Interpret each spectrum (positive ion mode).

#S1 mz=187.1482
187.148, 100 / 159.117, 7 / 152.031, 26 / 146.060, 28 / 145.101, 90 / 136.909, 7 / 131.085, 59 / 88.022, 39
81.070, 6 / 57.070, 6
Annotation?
The ion is C14H19+. Retention time: 178 s.
Peaks:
  57.070 = C4H9+ (C10H10 lost)
  81.070 = C6H9+ (C8H10 lost)
  131.085 = C10H11+ (C4H8 lost)
  145.101 = C11H13+ (C3H6 lost)
  159.117 = C12H15+ (C2H4 lost)
  187.148 = C14H19+ precursor

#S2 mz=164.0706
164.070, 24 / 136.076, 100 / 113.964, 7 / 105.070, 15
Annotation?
The ion is C9H10NO2+. Retention time: 187 s.
Ranked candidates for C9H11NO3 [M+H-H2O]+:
  Tyrosine, NC(Cc1ccc(O)cc1)C(=O)O, p=0.30
  not listed, p=0.70
Peaks:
  105.070 = C8H9+ (CHNO2 lost)
  136.076 = C8H10NO+ (CO lost)
  164.070 = C9H10NO2+ precursor

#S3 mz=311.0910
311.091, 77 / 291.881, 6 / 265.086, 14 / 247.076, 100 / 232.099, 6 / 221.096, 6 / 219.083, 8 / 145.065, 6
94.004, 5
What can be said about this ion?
The ion is C18H15O5+. Retention time: 190 s.
Peaks:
  145.065 = C10H9O+ (C8H6O4 lost)
  221.096 = C16H13O+ (C2H2O4 lost)
  247.076 = C17H11O2+ (CH2O2 + H2O lost)
  265.086 = C17H13O3+ (CH2O2 lost)
  311.091 = C18H15O5+ precursor

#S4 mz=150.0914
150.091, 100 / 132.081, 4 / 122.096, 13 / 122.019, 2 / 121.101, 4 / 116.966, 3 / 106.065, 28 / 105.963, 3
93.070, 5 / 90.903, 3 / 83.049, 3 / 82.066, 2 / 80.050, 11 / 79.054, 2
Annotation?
The ion is C9H12NO+. Retention time: 194 s.
Peaks:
  79.054 = C6H7+ (C3H5NO lost)
  80.050 = C5H6N+ (C4H6O lost)
  82.066 = C5H8N+ (C4H4O lost)
  83.049 = C5H7O+ (C4H5N lost)
  93.070 = C7H9+ (C2H3NO lost)
  106.065 = C7H8N+ (C2H4O lost)
  122.096 = C8H12N+ (CO lost)
  132.081 = C9H10N+ (H2O lost)
  150.091 = C9H12NO+ precursor

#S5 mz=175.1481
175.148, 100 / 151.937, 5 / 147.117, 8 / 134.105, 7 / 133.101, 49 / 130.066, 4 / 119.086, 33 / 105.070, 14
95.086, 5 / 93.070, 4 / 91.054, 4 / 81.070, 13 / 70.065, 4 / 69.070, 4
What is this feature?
The ion is C13H19+. Retention time: 195 s.
Ranked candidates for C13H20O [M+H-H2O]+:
  2,5,5-trimethyl-1,3,6,7-tetrahydronaphthalen-2-ol, CC1(O)CC=C2C(=CCCC2(C)C)C1, p=0.12
  CC1=CC2=CC(O)CC(C)(C)C2CC1 (in silico), p=0.03
  not listed, p=0.85
Peaks:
  69.070 = C5H9+ (C8H10 lost)
  81.070 = C6H9+ (C7H10 lost)
  91.054 = C7H7+ (C6H12 lost)
  93.070 = C7H9+ (C6H10 lost)
  95.086 = C7H11+ (C6H8 lost)
  105.070 = C8H9+ (C5H10 lost)
  119.086 = C9H11+ (C4H8 lost)
  133.101 = C10H13+ (C3H6 lost)
  147.117 = C11H15+ (C2H4 lost)
  175.148 = C13H19+ precursor

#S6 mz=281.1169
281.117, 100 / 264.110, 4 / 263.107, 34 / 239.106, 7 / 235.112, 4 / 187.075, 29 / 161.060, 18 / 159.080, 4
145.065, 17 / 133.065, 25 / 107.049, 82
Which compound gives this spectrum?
The ion is C18H17O3+. Retention time: 196 s.
Peaks:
  107.049 = C7H7O+ (C11H10O2 lost)
  133.065 = C9H9O+ (C9H8O2 lost)
  145.065 = C10H9O+ (C8H8O2 lost)
  159.080 = C11H11O+ (C7H6O2 lost)
  161.060 = C10H9O2+ (C8H8O lost)
  187.075 = C12H11O2+ (C6H6O lost)
  235.112 = C17H15O+ (CH2O2 lost)
  239.106 = C16H15O2+ (C2H2O lost)
  263.107 = C18H15O2+ (H2O lost)
  281.117 = C18H17O3+ precursor

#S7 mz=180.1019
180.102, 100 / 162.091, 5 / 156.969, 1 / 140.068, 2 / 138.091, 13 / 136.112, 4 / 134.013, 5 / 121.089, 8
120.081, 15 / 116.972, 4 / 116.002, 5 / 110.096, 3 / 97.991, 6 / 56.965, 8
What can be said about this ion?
The ion is C10H14NO2+. Retention time: 199 s.
Peaks:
  110.096 = C7H12N+ (C3H2O2 lost)
  120.081 = C8H10N+ (C2H4O2 lost)
  121.089 = C8H11N+•
  136.112 = C9H14N+ (CO2 lost)
  138.091 = C8H12NO+ (C2H2O lost)
  162.091 = C10H12NO+ (H2O lost)
  180.102 = C10H14NO2+ precursor

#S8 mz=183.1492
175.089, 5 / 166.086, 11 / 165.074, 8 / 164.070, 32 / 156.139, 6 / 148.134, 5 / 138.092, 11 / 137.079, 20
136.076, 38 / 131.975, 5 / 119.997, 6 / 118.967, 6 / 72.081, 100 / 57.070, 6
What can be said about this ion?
The ion is C10H19N2O+. Retention time: 200 s.
Peaks:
  57.070 = C4H9+ (C6H10N2O lost)
  72.081 = C4H10N+ (C6H9NO lost)
  138.092 = C8H12NO+ (C2H7N lost)
  156.139 = C9H18NO+ (HCN lost)

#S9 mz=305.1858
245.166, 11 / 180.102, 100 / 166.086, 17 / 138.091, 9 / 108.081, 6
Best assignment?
The ion is C17H25N2O3+. Retention time: 200 s.
Peaks:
  108.081 = C7H10N+ (C10H15NO3 lost)
  138.091 = C8H12NO+ (C9H13NO2 lost)
  166.086 = C9H12NO2+ (C8H13NO lost)
  180.102 = C10H14NO2+ (C7H11NO lost)
  245.166 = C15H21N2O+ (C2H4O2 lost)

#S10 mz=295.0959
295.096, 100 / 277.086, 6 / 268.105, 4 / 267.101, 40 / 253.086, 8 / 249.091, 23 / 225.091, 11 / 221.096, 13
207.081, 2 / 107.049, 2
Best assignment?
The ion is C18H15O4+. Retention time: 203 s.
Peaks:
  107.049 = C7H7O+ (C11H8O3 lost)
  207.081 = C15H11O+ (C3H4O3 lost)
  221.096 = C16H13O+ (C2H2O3 lost)
  225.091 = C15H13O2+ (C3H2O2 lost)
  249.091 = C17H13O2+ (CH2O2 lost)
  253.086 = C16H13O3+ (C2H2O lost)
  267.101 = C17H15O3+ (CO lost)
  277.086 = C18H13O3+ (H2O lost)
  295.096 = C18H15O4+ precursor

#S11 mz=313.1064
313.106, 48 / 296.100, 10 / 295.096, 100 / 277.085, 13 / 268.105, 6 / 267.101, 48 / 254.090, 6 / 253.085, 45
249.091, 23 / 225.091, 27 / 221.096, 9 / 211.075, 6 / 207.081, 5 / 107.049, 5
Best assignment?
C18H17O5+; most likely C18H16O5 as [M+H]+. No structure assigned. Retention time: 203 s.
Peaks:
  107.049 = C7H7O+
  207.081 = C15H11O+ (C3H6O4 lost)
  211.075 = C14H11O2+ (C4H6O3 lost)
  221.096 = C16H13O+ (C2H4O4 lost)
  225.091 = C15H13O2+ (C3H4O3 lost)
  249.091 = C17H13O2+ (CH2O2 + H2O lost)
  253.085 = C16H13O3+ (C2H4O2 lost)
  267.101 = C17H15O3+ (CH2O2 lost)
  277.085 = C18H13O3+ (2 H2O lost)
  295.096 = C18H15O4+ (H2O lost)
  313.106 = C18H17O5+ precursor

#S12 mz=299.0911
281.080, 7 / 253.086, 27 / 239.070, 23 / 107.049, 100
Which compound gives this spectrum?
The ion is C17H15O5+. Retention time: 209 s.
Peaks:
  107.049 = C7H7O+ (C10H8O4 lost)
  239.070 = C15H11O3+ (C2H4O2 lost)
  253.086 = C16H13O3+ (CH2O2 lost)
  281.080 = C17H13O4+ (H2O lost)

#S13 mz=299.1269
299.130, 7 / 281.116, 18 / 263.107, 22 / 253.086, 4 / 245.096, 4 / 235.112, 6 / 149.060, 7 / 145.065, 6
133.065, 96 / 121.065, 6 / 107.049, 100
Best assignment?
[M+H]+, C18H18O4, O=C1OCC(Cc2cccc(O)c2)C1Cc1cccc(O)c1, Enterolactone [level 2] Isomers are not excluded. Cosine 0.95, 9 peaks. Retention time: 215 s.
Peaks:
  107.049 = C7H7O+ (*Cc1cccc(O)c1)
  121.065 = C8H9O+ (C10H10O3 lost)
  133.065 = C9H9O+ (C9H10O3 lost)
  145.065 = C10H9O+ (C8H10O3 lost)
  149.060 = C9H9O2+ (C9H10O2 lost)
  235.112 = C17H15O+ (CH2O2 + H2O lost)
  245.096 = C18H13O+ (3 H2O lost)
  263.107 = C18H15O2+ (2 H2O lost)
  281.116 = C18H17O3+ (H2O lost)
  299.130 = C18H19O4+ precursor

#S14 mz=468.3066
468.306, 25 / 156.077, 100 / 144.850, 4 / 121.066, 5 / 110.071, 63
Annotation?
The ion is C24H42N3O6+. Retention time: 215 s.
Ranked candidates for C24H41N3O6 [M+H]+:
  CCCCCCCCC1OOC(CCCCCCCC(=O)NC(Cc2cnc[nH]2)C(=O)O)O1 (in silico), p=0.10
  not listed, p=0.90
Peaks:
  110.071 = C5H8N3+
  156.077 = C6H10N3O2+
  468.306 = C24H42N3O6+ precursor

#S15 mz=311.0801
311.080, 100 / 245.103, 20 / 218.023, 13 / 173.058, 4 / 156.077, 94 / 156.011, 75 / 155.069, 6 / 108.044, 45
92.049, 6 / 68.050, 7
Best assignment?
Neutral formula C12H14N4O4S ([M+H]+); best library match Sulfadimethoxine, SMILES n1c(NS(=O)(=O)c2ccc(N)cc2)cc(OC)nc1OC. Could also be Sulfadoxine (COc1ncnc(NS(=O)(=O)c2ccc(N)cc2)c1OC). Retention time: 216 s.
Peaks:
  92.049 = C6H6N+
  108.044 = C6H6NO+
  156.011 = C6H6NO2S+ (C6H9N3O2 lost)
  156.077 = C6H10N3O2+ (C6H5NO2S lost)
  218.023 = C6H8N3O4S+ (C6H7N lost)
  245.103 = C12H13N4O2+ (H2O2S lost)
  311.080 = C12H15N4O4S+ precursor

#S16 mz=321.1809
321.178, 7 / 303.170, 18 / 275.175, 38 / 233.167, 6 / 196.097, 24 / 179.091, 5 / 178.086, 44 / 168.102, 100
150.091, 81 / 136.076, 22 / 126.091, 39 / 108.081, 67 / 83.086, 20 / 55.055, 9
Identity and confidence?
C17H25N2O4+; most likely C17H24N2O4 as [M+H]+. No structure assigned. Retention time: 219 s.
Peaks:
  55.055 = C4H7+
  83.086 = C6H11+
  108.081 = C7H10N+
  126.091 = C7H12NO+ (C10H13NO3 lost)
  136.076 = C8H10NO+ (C9H15NO3 lost)
  150.091 = C9H12NO+ (C8H13NO3 lost)
  168.102 = C9H14NO2+ (C8H11NO2 lost)
  178.086 = C10H12NO2+ (C7H13NO2 lost)
  196.097 = C10H14NO3+ (C7H11NO lost)
  275.175 = C16H23N2O2+ (CH2O2 lost)
  303.170 = C17H23N2O3+ (H2O lost)
  321.178 = C17H25N2O4+ precursor

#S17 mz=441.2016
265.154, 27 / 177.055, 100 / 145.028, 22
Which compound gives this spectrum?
Level 3: C24H28N2O6 | [M+H]+ | Diferuloyl putrescine or isomer | COc1cc(C=CC(=O)NCCCCNC(=O)C=Cc2ccc(O)c(OC)c2)ccc1O. Retention time: 227 s.
Peaks:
  145.028 = C9H5O2+
  177.055 = C10H9O3+
  265.154 = C14H21N2O3+ (C10H8O3 lost)

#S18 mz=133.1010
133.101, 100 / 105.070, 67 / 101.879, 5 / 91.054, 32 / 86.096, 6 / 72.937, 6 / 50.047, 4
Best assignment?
The ion is C10H13+. Retention time: 229 s.
Peaks:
  91.054 = C7H7+ (C3H6 lost)
  105.070 = C8H9+ (C2H4 lost)
  133.101 = C10H13+ precursor

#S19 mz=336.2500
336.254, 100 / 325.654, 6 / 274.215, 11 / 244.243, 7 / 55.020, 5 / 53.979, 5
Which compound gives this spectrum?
Not annotated. Retention time: 231 s.

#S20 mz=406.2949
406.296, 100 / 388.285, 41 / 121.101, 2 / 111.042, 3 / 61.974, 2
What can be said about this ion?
The ion is C24H40NO4+. Retention time: 232 s.
Peaks:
  121.101 = C9H13+
  388.285 = C24H38NO3+ (H2O lost)
  406.296 = C24H40NO4+ precursor

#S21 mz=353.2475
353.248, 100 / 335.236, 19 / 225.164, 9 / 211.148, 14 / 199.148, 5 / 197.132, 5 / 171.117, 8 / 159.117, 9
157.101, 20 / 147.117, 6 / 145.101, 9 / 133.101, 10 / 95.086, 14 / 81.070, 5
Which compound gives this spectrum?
The ion is C24H33O2+. Class: Steroids and steroid derivatives. Retention time: 236 s.
Peaks:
  81.070 = C6H9+
  95.086 = C7H11+
  133.101 = C10H13+
  145.101 = C11H13+
  147.117 = C11H15+
  157.101 = C12H13+ (C12H20O2 lost)
  159.117 = C12H15+ (C12H18O2 lost)
  171.117 = C13H15+ (C11H18O2 lost)
  197.132 = C15H17+ (C9H16O2 lost)
  199.148 = C15H19+ (C9H14O2 lost)
  211.148 = C16H19+ (C8H14O2 lost)
  225.164 = C17H21+ (C7H12O2 lost)
  335.236 = C24H31O+ (H2O lost)
  353.248 = C24H33O2+ precursor

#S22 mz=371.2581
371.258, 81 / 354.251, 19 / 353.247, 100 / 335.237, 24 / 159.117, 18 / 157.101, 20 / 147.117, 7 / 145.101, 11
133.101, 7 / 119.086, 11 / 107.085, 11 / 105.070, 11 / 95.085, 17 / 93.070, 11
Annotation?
The ion is C24H35O3+. Retention time: 237 s.
Peaks:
  93.070 = C7H9+
  95.085 = C7H11+
  105.070 = C8H9+
  107.085 = C8H11+
  119.086 = C9H11+
  133.101 = C10H13+
  145.101 = C11H13+
  147.117 = C11H15+
  157.101 = C12H13+
  159.117 = C12H15+
  335.237 = C24H31O+ (2 H2O lost)
  353.247 = C24H33O2+ (H2O lost)
  371.258 = C24H35O3+ precursor

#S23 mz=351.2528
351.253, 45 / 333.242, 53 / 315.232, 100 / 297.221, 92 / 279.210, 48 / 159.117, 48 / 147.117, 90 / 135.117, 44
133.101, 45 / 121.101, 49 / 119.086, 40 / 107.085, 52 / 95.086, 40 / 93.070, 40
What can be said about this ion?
C21H35O4+; most likely C21H34O4 as [M+H]+. No structure assigned. Class: Steroids and steroid derivatives. Retention time: 237 s.
Ranked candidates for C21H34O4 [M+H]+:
  3alpha,20alpha,21-Trihydroxy-5beta-pregnane-11-one, CC12CC(=O)C3C(CCC4CC(O)CCC43C)C1CCC2C(O)CO, p=0.30
  Pregnanetriolone, CC(O)C1(O)CCC2C3CCC4CC(O)CCC4(C)C3C(=O)CC21C, p=0.07
  not listed, p=0.63
Peaks:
  93.070 = C7H9+
  95.086 = C7H11+
  107.085 = C8H11+
  119.086 = C9H11+
  121.101 = C9H13+
  133.101 = C10H13+
  135.117 = C10H15+
  147.117 = C11H15+
  159.117 = C12H15+ (C9H20O4 lost)
  279.210 = C21H27+ (H8O4 lost)
  297.221 = C21H29O+ (3 H2O lost)
  315.232 = C21H31O2+ (2 H2O lost)
  333.242 = C21H33O3+ (H2O lost)
  351.253 = C21H35O4+ precursor

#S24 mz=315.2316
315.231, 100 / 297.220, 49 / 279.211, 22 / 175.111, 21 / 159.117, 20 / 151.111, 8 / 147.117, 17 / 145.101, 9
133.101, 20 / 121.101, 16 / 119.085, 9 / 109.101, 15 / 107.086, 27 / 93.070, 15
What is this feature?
The ion is C21H31O2+. Class: Steroids and steroid derivatives. Retention time: 237 s.
Peaks:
  93.070 = C7H9+
  107.086 = C8H11+
  109.101 = C8H13+
  119.085 = C9H11+ (C12H20O2 lost)
  121.101 = C9H13+ (C12H18O2 lost)
  133.101 = C10H13+ (C11H18O2 lost)
  145.101 = C11H13+ (C10H18O2 lost)
  147.117 = C11H15+ (C10H16O2 lost)
  151.111 = C10H15O+ (C11H16O lost)
  159.117 = C12H15+ (C9H16O2 lost)
  175.111 = C12H15O+ (C9H16O lost)
  279.211 = C21H27+ (2 H2O lost)
  297.220 = C21H29O+ (H2O lost)
  315.231 = C21H31O2+ precursor

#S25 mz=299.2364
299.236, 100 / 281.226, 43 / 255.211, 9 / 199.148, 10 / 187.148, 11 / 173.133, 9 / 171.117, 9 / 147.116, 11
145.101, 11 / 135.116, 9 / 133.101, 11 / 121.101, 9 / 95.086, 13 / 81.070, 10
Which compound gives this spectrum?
The ion is C21H31O+. Retention time: 242 s.
Peaks:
  81.070 = C6H9+
  95.086 = C7H11+
  121.101 = C9H13+ (C12H18O lost)
  133.101 = C10H13+ (C11H18O lost)
  135.116 = C10H15+ (C11H16O lost)
  145.101 = C11H13+ (C10H18O lost)
  147.116 = C11H15+ (C10H16O lost)
  171.117 = C13H15+ (C8H16O lost)
  173.133 = C13H17+ (C8H14O lost)
  187.148 = C14H19+ (C7H12O lost)
  199.148 = C15H19+ (C6H12O lost)
  255.211 = C19H27+ (C2H4O lost)
  281.226 = C21H29+ (H2O lost)
  299.236 = C21H31O+ precursor

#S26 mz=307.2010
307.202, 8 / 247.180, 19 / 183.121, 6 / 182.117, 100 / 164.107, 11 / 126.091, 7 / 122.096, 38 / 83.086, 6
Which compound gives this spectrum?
Ion formula probably C17H27N2O3+. Retention time: 245 s.
Peaks:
  83.086 = C6H11+
  122.096 = C8H12N+ (C9H15NO3 lost)
  126.091 = C7H12NO+ (C10H15NO2 lost)
  164.107 = C10H14NO+ (C7H13NO2 lost)
  182.117 = C10H16NO2+ (C7H11NO lost)
  247.180 = C15H23N2O+ (C2H4O2 lost)
  307.202 = C17H27N2O3+ precursor

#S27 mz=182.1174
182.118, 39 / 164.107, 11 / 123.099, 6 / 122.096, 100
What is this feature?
The ion is C10H16NO2+. Retention time: 246 s.
Peaks:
  122.096 = C8H12N+ (C2H4O2 lost)
  164.107 = C10H14NO+ (H2O lost)
  182.118 = C10H16NO2+ precursor

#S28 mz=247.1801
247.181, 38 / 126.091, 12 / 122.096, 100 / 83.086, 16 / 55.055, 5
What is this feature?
The ion is C15H23N2O+. Retention time: 246 s.
Peaks:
  55.055 = C4H7+ (C11H16N2O lost)
  83.086 = C6H11+ (C9H12N2O lost)
  122.096 = C8H12N+ (C7H11NO lost)
  126.091 = C7H12NO+ (C8H11N lost)
  247.181 = C15H23N2O+ precursor

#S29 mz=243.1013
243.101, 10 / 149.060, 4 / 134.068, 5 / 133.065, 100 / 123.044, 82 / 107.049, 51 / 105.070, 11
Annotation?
Level 2: Equol | C15H14O3 | [M+H]+ | Oc1ccc(C2COc3cc(O)ccc3C2)cc1 No standard was run, so an isomer is possible. Retention time: 249 s.
Peaks:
  105.070 = C8H9+ (C7H6O3 lost)
  107.049 = C7H7O+ hydroxybenzyl
  123.044 = C7H7O2+ (C8H8O lost)
  133.065 = C9H9O+ (C6H6O2 lost)
  149.060 = C9H9O2+ (*C1COc2cc(O)ccc2C1)
  243.101 = C15H15O3+ precursor

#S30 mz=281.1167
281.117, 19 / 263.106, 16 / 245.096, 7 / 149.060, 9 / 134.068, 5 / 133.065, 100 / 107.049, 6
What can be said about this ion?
The ion is C18H17O3+. Retention time: 253 s.
Peaks:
  107.049 = C7H7O+ (C11H10O2 lost)
  133.065 = C9H9O+ (C9H8O2 lost)
  149.060 = C9H9O2+ (C9H8O lost)
  245.096 = C18H13O+ (2 H2O lost)
  263.106 = C18H15O2+ (H2O lost)
  281.117 = C18H17O3+ precursor

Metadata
Organism or sample type: Rattus norvegicus
Acquired on: Q Exactive
Study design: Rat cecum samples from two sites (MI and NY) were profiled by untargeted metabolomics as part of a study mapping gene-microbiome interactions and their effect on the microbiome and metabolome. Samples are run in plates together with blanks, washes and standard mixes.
Sample: setting: site MI; extract: 50% MeOH; material: cecum; method: C18 reverse phase, positive mode, Q Exactive
Data set: CMI - SEED - Cecum Metabolomics
